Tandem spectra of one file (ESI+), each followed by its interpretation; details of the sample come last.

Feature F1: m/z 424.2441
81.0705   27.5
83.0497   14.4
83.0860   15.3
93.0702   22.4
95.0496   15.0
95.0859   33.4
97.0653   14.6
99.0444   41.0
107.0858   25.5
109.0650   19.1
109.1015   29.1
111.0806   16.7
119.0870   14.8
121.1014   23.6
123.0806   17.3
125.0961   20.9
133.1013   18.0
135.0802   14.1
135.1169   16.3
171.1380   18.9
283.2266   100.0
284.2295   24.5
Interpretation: Lipid: LPE 14:1 (C19H38NO7P, [M+H]+). tR 4.6 min.
Peak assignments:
- 283.2266 = C17H31O3+ (loss of C2H8NO4P)
- 171.1380 = C10H19O2+
- 135.1169 = C10H15+
- 133.1013 = C10H13+
- 111.0806 = C7H11O+
- 109.1015 = C8H13+
- 109.0650 = C7H9O+
- 107.0858 = C8H11+
- 99.0444 = C5H7O2+
- 97.0653 = C6H9O+
- 95.0859 = C7H11+
- 95.0496 = C6H7O+
- 93.0702 = C7H9+
- 83.0860 = C6H11+
- 83.0497 = C5H7O+
- 81.0705 = C6H9+

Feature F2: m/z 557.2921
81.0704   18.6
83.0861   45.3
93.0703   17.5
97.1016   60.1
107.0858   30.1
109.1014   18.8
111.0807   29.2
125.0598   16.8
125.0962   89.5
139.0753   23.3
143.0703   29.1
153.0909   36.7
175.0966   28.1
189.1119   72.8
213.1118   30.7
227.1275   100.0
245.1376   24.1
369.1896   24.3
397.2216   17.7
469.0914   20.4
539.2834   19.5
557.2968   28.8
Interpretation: The ion is C28H45O11+. tR 4.6 min.
Peak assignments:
- 557.2968 = C28H45O11+ precursor
- 397.2216 = C21H33O7+ (loss of C7H12O4)
- 227.1275 = C12H19O4+
- 213.1118 = C11H17O4+
- 189.1119 = C9H17O4+
- 175.0966 = C8H15O4+
- 153.0909 = C9H13O2+
- 143.0703 = C7H11O3+
- 139.0753 = C8H11O2+
- 125.0598 = C7H9O2+
- 111.0807 = C7H11O+
- 109.1014 = C8H13+
- 107.0858 = C8H11+
- 97.1016 = C7H13+
- 93.0703 = C7H9+
- 83.0861 = C6H11+
- 81.0704 = C6H9+

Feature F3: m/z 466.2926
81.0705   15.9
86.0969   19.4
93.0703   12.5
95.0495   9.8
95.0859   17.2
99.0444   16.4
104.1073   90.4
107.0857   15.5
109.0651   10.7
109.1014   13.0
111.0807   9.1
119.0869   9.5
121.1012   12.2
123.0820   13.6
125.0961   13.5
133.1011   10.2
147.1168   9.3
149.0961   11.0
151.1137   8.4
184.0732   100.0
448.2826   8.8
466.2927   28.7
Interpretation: Level 3: LPC 14:1 | C22H44NO7P | [M+H]+. tR 4.6 min.
Peak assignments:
- 466.2927 = C22H45NO7P+ precursor
- 448.2826 = C22H43NO6P+ (loss of H2O)
- 184.0732 = C5H15NO4P+
- 149.0961 = C10H13O+
- 147.1168 = C11H15+
- 133.1011 = C10H13+
- 111.0807 = C7H11O+
- 109.1014 = C8H13+
- 109.0651 = C7H9O+
- 107.0857 = C8H11+
- 104.1073 = C5H14NO+
- 99.0444 = C5H7O2+
- 95.0859 = C7H11+
- 95.0495 = C6H7O+
- 93.0703 = C7H9+
- 86.0969 = C5H12N+
- 81.0705 = C6H9+

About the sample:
Listed for the study as a whole: Homo sapiens, environmental samples
Mass spectrometer: Orbitrap (Q-Exactive)
Preparation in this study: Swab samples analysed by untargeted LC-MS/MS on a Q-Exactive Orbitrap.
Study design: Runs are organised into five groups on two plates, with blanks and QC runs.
Material: swab
